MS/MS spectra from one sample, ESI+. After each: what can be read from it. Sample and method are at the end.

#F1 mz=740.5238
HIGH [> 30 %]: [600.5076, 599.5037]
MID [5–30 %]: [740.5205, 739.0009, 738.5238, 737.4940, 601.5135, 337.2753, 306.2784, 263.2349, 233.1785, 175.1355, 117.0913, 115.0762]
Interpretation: Fragments are those of a phosphatidylethanolamine. Mass fits PE 36:4, C41H74NO8P, as [M+H]+. Sum composition; the individual chains are not resolved. tR 11.3 min.
Annotated peaks: 740.5205 = C41H75NO8P+ precursor; 599.5037 = C39H67O4+; 337.2753 = C21H37O3+; 306.2784 = C20H36NO+; 175.1355 = C12H17N+•; 117.0913 = C6H13O2+; 115.0762 = C6H11O2+

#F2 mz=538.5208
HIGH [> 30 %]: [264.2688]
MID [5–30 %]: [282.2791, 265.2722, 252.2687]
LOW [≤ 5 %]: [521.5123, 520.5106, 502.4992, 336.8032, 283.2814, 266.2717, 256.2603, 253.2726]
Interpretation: Cer 18:1;O2/16:0, C34H67NO3, [M+H]+; ceramide by its class-specific fragments. tR 11.4 min.
Annotated peaks: 282.2791 = C18H36NO+; 264.2688 = C18H34N+; 252.2687 = C17H34N+

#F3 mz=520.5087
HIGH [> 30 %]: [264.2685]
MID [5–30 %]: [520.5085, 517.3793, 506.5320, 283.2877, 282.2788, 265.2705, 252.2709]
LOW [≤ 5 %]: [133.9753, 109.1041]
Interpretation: Level 3: Cer 18:1;O2/16:0 | C34H67NO3 | [M+H-H2O]+. Double-bond positions are not determined. tR 11.4 min.
Annotated peaks: 520.5085 = C34H66NO2+ precursor; 282.2788 = C18H36NO+; 264.2685 = C18H34N+

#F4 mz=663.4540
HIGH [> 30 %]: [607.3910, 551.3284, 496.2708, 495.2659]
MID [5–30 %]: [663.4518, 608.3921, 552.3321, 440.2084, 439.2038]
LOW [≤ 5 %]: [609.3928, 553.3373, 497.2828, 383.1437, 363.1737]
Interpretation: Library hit: Tris(2,4-di-tert-butylphenyl)phosphate; C42H63O4P; [M+H]+; O(c1ccc(C(C)(C)C)cc1C(C)(C)C)P(=O)(Oc1ccc(C(C)(C)C)cc1C(C)(C)C)Oc1ccc(C(C)(C)C)cc1C(C)(C)C. tR 11.8 min.
Annotated peaks: 663.4518 = C42H64O4P+ precursor; 607.3910 = C38H56O4P+ (loss of C4H8); 551.3284 = C34H48O4P+; 495.2659 = C30H40O4P+; 439.2038 = C26H32O4P+

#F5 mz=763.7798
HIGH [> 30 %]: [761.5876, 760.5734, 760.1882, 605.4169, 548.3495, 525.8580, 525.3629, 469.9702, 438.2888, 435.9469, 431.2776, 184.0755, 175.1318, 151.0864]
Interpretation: No annotation. tR 12.7 min.

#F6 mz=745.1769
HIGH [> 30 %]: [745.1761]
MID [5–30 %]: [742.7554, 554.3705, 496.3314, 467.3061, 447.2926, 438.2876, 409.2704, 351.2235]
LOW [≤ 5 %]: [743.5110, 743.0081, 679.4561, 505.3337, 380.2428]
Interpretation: Not annotated. tR 12.9 min.

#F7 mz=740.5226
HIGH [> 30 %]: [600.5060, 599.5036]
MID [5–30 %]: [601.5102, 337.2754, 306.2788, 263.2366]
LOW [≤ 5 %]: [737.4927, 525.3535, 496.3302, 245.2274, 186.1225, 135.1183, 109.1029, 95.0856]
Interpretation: Lipid: PE 36:4 (C41H74NO8P, [M+H]+). tR 13.1 min.
Annotated peaks: 599.5036 = C39H67O4+; 306.2788 = C20H36NO+; 263.2366 = C18H31O+

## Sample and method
Source given for the study: food metagenome
Mass spectrometer: maXis
Food category: food_source_complex
Method: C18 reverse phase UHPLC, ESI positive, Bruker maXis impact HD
Material: Fish_based_zoo
Setting: solid material, frozen
Extract: ethanol-water (19:1)
Data set: GFOP - Food - Beverage - Data set 1
